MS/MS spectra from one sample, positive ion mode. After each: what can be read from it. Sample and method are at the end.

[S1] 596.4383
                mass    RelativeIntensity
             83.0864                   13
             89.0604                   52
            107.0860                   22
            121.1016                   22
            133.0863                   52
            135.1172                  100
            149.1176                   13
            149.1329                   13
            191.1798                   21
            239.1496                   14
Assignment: Best ion formula, uncertain: C30H62NO10+. RT 2.8 min. Collision energy 27.5.
Annotated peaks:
m/z 239.1496 C10H23O6+
m/z 191.1798 C14H23+
m/z 149.1329 C11H17+
m/z 149.1176 C7H17O3+
m/z 135.1172 C10H15+
m/z 133.0863 C6H13O3+
m/z 121.1016 C9H13+
m/z 107.0860 C8H11+
m/z 89.0604 C4H9O2+
m/z 83.0864 C6H11+

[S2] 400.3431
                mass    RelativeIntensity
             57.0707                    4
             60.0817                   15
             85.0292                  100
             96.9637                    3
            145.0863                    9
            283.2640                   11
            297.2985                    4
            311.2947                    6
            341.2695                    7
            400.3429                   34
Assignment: The ion is C23H46NO4+. Likely class: Fatty Acyls. RT 3.0 min. Collision energy 27.5.
Annotated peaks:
m/z 400.3429 precursor
m/z 341.2695 C20H37O4+ loss of C3H9N
m/z 311.2947 C20H39O2+ loss of C3H7NO2
m/z 283.2640 C18H35O2+
m/z 145.0863 C7H13O3+
m/z 85.0292 C4H5O2+
m/z 60.0817 C3H10N+

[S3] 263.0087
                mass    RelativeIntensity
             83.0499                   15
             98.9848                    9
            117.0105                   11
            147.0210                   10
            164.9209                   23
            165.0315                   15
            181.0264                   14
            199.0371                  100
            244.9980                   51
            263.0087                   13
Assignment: The ion is best explained as C5H13O8P2+. RT 4.1 min. Collision energy 27.5.
Annotated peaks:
m/z 263.0087 precursor
m/z 244.9980 C5H11O7P2+ loss of H2O
m/z 181.0264 C5H10O5P+ loss of H3O3P
m/z 165.0315 C5H10O4P+ loss of H3PO4
m/z 98.9848 H4O4P+
m/z 83.0499 C5H7O+

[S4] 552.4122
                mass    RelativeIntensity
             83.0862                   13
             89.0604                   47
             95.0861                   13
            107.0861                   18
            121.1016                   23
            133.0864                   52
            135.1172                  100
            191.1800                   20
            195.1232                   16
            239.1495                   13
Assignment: Best ion formula, uncertain: C28H58NO9+. RT 5.3 min. Collision energy 27.5.
Annotated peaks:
m/z 239.1495 C10H23O6+
m/z 195.1232 C8H19O5+
m/z 191.1800 C14H23+
m/z 135.1172 C10H15+
m/z 133.0864 C6H13O3+
m/z 121.1016 C9H13+
m/z 107.0861 C8H11+
m/z 95.0861 C7H11+
m/z 89.0604 C4H9O2+
m/z 83.0862 C6H11+

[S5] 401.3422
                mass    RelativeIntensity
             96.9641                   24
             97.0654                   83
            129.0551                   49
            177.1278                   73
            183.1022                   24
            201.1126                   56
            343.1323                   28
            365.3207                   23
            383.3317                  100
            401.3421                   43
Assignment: Ion C27H45O2+, likely [M+H]+ of C27H44O2; structure open. Likely class: Steroids and steroid derivatives. RT 5.5 min. Collision energy 27.5.
Possible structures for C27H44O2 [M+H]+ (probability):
7-alpha-hydroxy-4-cholesten-3-one, CC(C)CCCC(C)C1CCC2C3C(O)CC4=CC(=O)CCC4(C)C3CCC12C (18%)
CC(C)CCCC(C)C1CCC2C3C(O)CC4=CCC(=O)CC4(C)C3CCC12C (10%)
CC(C)CCCC(C)C1CC(O)C2C3CC=C4CC(=O)CCC4(C)C3CCC12C (8%)
CC(C)CCCC(C)C1CCC2C3CC(O)C4=CC(O)=CCC4(C)C3CCC12C (6%)
something else (58%)
Annotated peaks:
m/z 401.3421 precursor
m/z 383.3317 C27H43O+ loss of H2O
m/z 365.3207 C27H41+ loss of 2 H2O
m/z 177.1278 C12H17O+
m/z 97.0654 C6H9O+

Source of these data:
Sample origin: Homo sapiens
Acquired on: Thermo Q Exactive Orbitrap
Preparation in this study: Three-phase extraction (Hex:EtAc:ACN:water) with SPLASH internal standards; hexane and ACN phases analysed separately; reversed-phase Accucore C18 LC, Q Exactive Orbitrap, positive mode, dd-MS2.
Sample: material: adipose tissue; extract: acetonitrile phase (polar lipids); clinical group: healthy; sample source: Abdominal WAT; chromatography: Reversed phase; Thermo Accucore C18 (150 x 2.1mm,2.6um)
Title: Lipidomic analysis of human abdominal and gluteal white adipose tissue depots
